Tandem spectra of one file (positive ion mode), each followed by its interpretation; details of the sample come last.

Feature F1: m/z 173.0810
strong (>30%): 87.044 [C4H7O2+ (C4H6O2 lost)] 115.039 [C5H7O3+ (C3H6O lost)] 173.082 [precursor]
medium (5-30%): 72.937 81.070 [C6H9+ (C2H4O4 lost)] 90.948 95.086 [C7H11+ (CH2O4 lost)] 109.065 [C7H9O+ (CH2O2 + H2O lost)] 127.075 [C7H11O2+ (CH2O2 lost)] 137.060 [C8H9O2+ (2 H2O lost)] 149.961 155.070 [C8H11O3+ (H2O lost)] 167.972
weak (<5%): 55.018 67.054 79.054 99.080 108.958 109.101 111.044 [C6H7O2+ (C2H6O2 lost)] 113.060 119.086 133.050 [C5H9O4+ (C3H4 lost)] 137.096
Assignment: Tentative composition C8H13O4+. tR 3.4 min.

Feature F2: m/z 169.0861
strong (>30%): 95.086 [C7H11+ (C2H2O3 lost)] 123.080 [C8H11O+ (CH2O2 lost)]
medium (5-30%): 67.054 [C5H7+] 79.054 [C6H7+ (C3H6O3 lost)] 81.070 [C6H9+ (C3H4O3 lost)] 97.065 [C6H9O+ (C3H4O2 lost)] 105.070 [C8H9+ (CH2O2 + H2O lost)] 125.060 [C7H9O2+ (C2H4O lost)] 151.075 [C9H11O2+ (H2O lost)] 169.086 [precursor]
weak (<5%): 55.018 70.065 93.070 95.049 109.065 113.060 133.065 141.066 143.071
Assignment: Ion formula C9H13O3+; adduct and structure open. May be an in-source fragment. tR 3.4 min.

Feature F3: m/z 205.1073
strong (>30%): 95.086 [C7H11+] 123.080 [C8H11O+ (CH6O4 lost)] 151.075 [C9H11O2+ (3 H2O lost)] 187.097 [C9H15O4+ (H2O lost)]
medium (5-30%): 67.054 [C5H7+] 79.054 [C6H7+] 81.070 [C6H9+] 105.070 [C8H9+] 141.091 [C8H13O2+ (CH2O2 + H2O lost)] 169.086 [C9H13O3+ (2 H2O lost)]
weak (<5%): 55.935 133.065 [C9H9O+ (H8O4 lost)] 149.023 181.951
Assignment: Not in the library, but it fragments like Hydroxysebacic acid (O=C(O)CCCCCCC(O)CC(=O)O) offset by -14.0157 = -CH2. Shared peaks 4, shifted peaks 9. Ion C9H17O5+, neutral C9H16O5. Probably one CH2 fewer (demethylated form or lower homolog); the site is not known. Treat the relationship as a lead only. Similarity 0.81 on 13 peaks. tR 3.4 min.

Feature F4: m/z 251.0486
strong (>30%): 88.039 [C3H6NO2+] 120.044 [C7H6NO+] 147.055 [C8H7N2O+] 251.048 [precursor]
medium (5-30%): 58.995 [C2H3S+] 86.990 [C3H3OS+] 130.029 164.017 [C8H6NOS+ (C3H5NO2 lost)] 178.032 [C9H8NOS+ (C2H3NO2 lost)] 205.043 [C10H9N2OS+ (CH2O2 lost)]
weak (<5%): 70.029 [C3H4NO+] 92.049 105.001 177.048 [C9H9N2S+ (C2H2O3 lost)] 189.048 217.060 233.038
Assignment: C11H11N2O3S+; most likely C11H10N2O3S as [M+H]+. No structure assigned. tR 3.5 min.
Candidates for C11H10N2O3S [M+H]+, with the chance of each: O=C(O)C1CSC2(N1)C(=O)Nc1ccccc12 0.26; O=C(O)C1CSC2Nc3ccccc3C(=O)N21 (in silico) 0.09; not listed 0.65

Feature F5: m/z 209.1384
strong (>30%): 59.049 [C3H7O+] 89.060 [C4H9O2+] 133.086 [C6H13O3+ (C3H8O2 lost)]
medium (5-30%): 87.044 [C4H7O2+] 103.075 [C5H11O2+] 107.070 [C4H11O3+] 163.059 209.137 [precursor]
weak (<5%): 55.023 77.039 162.055 191.127 [C9H19O4+ (H2O lost)]
Assignment: C9H21O5+; most likely C9H20O5 as [M+H]+. No structure assigned. tR 3.4 min.
Candidates for C9H20O5 [M+H]+, with the chance of each: 2-[2-[2-(2-hydroxyethoxy)ethoxy]ethoxy]propan-1-ol, CC(CO)OCCOCCOCCO (in silico) 0.16; COCCOCCOCCOCCO 0.06; not listed 0.78

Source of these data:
Source: Mus musculus
Instrument: Q Exactive
Extract: 70% methanol
Material: blood serum
Data set: BAAT knockout mouse metabolome
MassIVE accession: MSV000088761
